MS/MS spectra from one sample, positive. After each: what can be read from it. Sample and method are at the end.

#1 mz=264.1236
strong (>30%): 100.0757 [C5H10NO+] 123.0443 [C7H7O2+] 176.1070 [C11H14NO+ (loss of C3H4O3)] 218.1178 [C13H16NO2+ (loss of CH2O2)] 264.1234 [C14H18NO4+ (precursor)]
medium (5-30%): 58.0656 [C3H8N+] 81.8771 119.0496 [C8H7O+] 136.0760 [C8H10NO+] 147.0441 [C9H7O2+] 159.8704 160.0761 [C10H10NO+] 165.0549 [C9H9O3+ (loss of C5H9NO)] 177.1284 [C12H17O+ (loss of C2HNO3)] 222.1129 [C12H16NO3+ (loss of C2H2O)]
Which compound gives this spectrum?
C14H18NO4+; most likely C14H17NO4 as [M+H]+. No structure assigned. Likely class: Carboxylic acids and derivatives. It comes off at 3.2 min.
Chance of each structure for C14H17NO4 [M+H]+: CC(=O)C=C(C)NC(Cc1ccc(O)cc1)C(=O)O (in silico) (0.11) | other (0.89)

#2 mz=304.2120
strong (>30%): 85.0286 [C4H5O2+] 304.2117 [C15H30NO5+ (precursor)]
medium (5-30%): 60.0812 [C3H10N+] 145.0496 [C6H9O4+]
weak (<5%): 97.0585 125.0964 144.1022 227.1278
Identity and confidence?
[M+H]+ of CAR 8:0;O, C15H29NO5 (rule-based lipid annotation). The places of the oxygens and of any double bond are not determined. It comes off at 2.8 min.

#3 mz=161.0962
strong (>30%): 161.0962 [C11H13O+ (precursor)]
medium (5-30%): 78.9308 91.0541 [C7H7+ (loss of C4H6O)] 105.0699 [C8H9+ (loss of C3H4O)] 119.0856 [C9H11+ (loss of C2H2O)] 119.9571 133.1012 [C10H13+ (loss of CO)] 137.9678 146.0728 [C10H10O+•]
weak (<5%): 70.9421 96.9412 111.9683 117.9601 118.9606 119.9800 121.0649 [C8H9O+ (loss of C3H4)] 128.0619 129.9792 132.9674 133.0652 [C9H9O+ (loss of C2H4)] 134.1044 143.0856 [C11H11+ (loss of H2O)]
What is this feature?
The ion is C11H13O+. It comes off at 7.9 min.

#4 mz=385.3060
strong (>30%): 84.0446 [C4H6NO+] 129.0657 [C5H9N2O2+] 130.0500 [C5H8NO3+] 147.0767 [C5H11N2O3+]
medium (5-30%): 78.9821 83.0604 [C4H7N2+] 240.9887 354.7536
What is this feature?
Putatively Gln-C16:0 (C21H40N2O4, [M+H]+): CCCCCCCCCCCCCCCC(=O)NC(CCC(N)=O)C(=O)O The spectrum does not place double bonds or branches. It comes off at 6.6 min.

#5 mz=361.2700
strong (>30%): 57.0340 [C3H5O+] 67.0546 [C5H7+] 69.0702 [C5H9+] 79.0544 [C6H7+] 81.0700 [C6H9+] 91.0542 [C7H7+] 93.0699 [C7H9+] 95.0856 [C7H11+] 105.0699 [C8H9+] 107.0853 [C8H11+] 109.1012 [C8H13+] 119.0856 [C9H11+] 121.1012 [C9H13+] 129.0550 [C6H9O3+] 131.0853 [C10H11+] 133.1017 [C10H13+] 145.1013 [C11H13+] 361.2747 [C21H38NaO3+ (precursor)]
medium (5-30%): 55.0183 [C3H3O+] 55.0547 [C4H7+] 85.0654 [C5H9O+] 97.0653 [C6H9O+] 117.0699 [C9H9+] 123.0806 [C8H11O+] 129.0697 [C10H9+] 135.1168 [C10H15+] 143.0855 [C11H11+] 147.1170 [C11H15+] 157.1010 [C12H13+] 159.1174 [C12H15+] 161.1326 [C12H17+] 171.1172 [C13H15+] 175.1485 [C13H19+] 187.1500 203.1797 [C15H23+] 269.2265 [C20H29+ (loss of CH9NaO3)]
Which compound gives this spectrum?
Best formula C21H38O3 as [M+Na]+; not identified further. It comes off at 5.8 min.

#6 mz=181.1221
strong (>30%): 135.1167 [C10H15+ (loss of CH2O2)] 181.1224 [C11H17O2+ (precursor)]
medium (5-30%): 55.0547 [C4H7+] 81.0700 [C6H9+] 83.0856 [C6H11+ (loss of C5H6O2)] 93.0700 [C7H9+ (loss of C4H8O2)] 95.0856 [C7H11+ (loss of C4H6O2)] 107.0856 [C8H11+ (loss of C3H6O2)] 111.0441 [C6H7O2+ (loss of C5H10)] 116.9719 121.1017 [C9H13+ (loss of C2H4O2)] 140.0688 145.1009 [C11H13+ (loss of 2 H2O)] 163.1117 [C11H15O+ (loss of H2O)] 163.1479
weak (<5%): 57.0703 [C4H9+] 59.0495 [C3H7O+] 67.0545 [C5H7+] 69.0340 [C4H5O+] 69.0702 [C5H9+] 70.0653 79.0545 [C6H7+] 82.0653 84.0807 96.0806 97.1012 100.1118 109.1009 [C8H13+ (loss of C3H4O2)] 124.1124 139.0753 [C8H11O2+ (loss of C3H6)]
What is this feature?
[M+H]+ of C11H16O2. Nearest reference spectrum Dihydroactinidiolide, CC1(C)CCCC2(C)OC(=O)C=C12; the fit is partial, so an isomer is as likely. Class: Organoheterocyclic compounds > Benzofurans. It comes off at 4.3 min.

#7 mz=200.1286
strong (>30%): 112.1122 [C7H14N+ (loss of C3H4O3)] 154.1227 [C9H16NO+ (loss of CH2O2)] 200.1281 [C10H18NO3+ (precursor)]
medium (5-30%): 72.0811 [C4H10N+] 74.0967 [C4H12N+] 96.0808 [C6H10N+] 100.0757 [C5H10NO+] 136.1119 [C9H14N+ (loss of CH2O2 + H2O)] 158.1178 [C8H16NO2+ (loss of C2H2O)]
weak (<5%): 95.0856 [C7H11+] 101.0599 155.1262
What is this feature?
C10H18NO3+; most likely C10H17NO3 as [M+H]+. No structure assigned. Likely class: Carboxylic acids and derivatives. It comes off at 3.3 min.
Chance of each structure for C10H17NO3 [M+H]+: CC(=O)CC(C)=NC(C(=O)O)C(C)C (in silico) (0.15) | other (0.85)

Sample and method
Species: Mus musculus
Mass spectrometer: Q Exactive
Extract: methanol-water (1:1)
Method: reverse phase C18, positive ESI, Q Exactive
Material: liver
Study: ABX 3D Mouse Plates 1-16
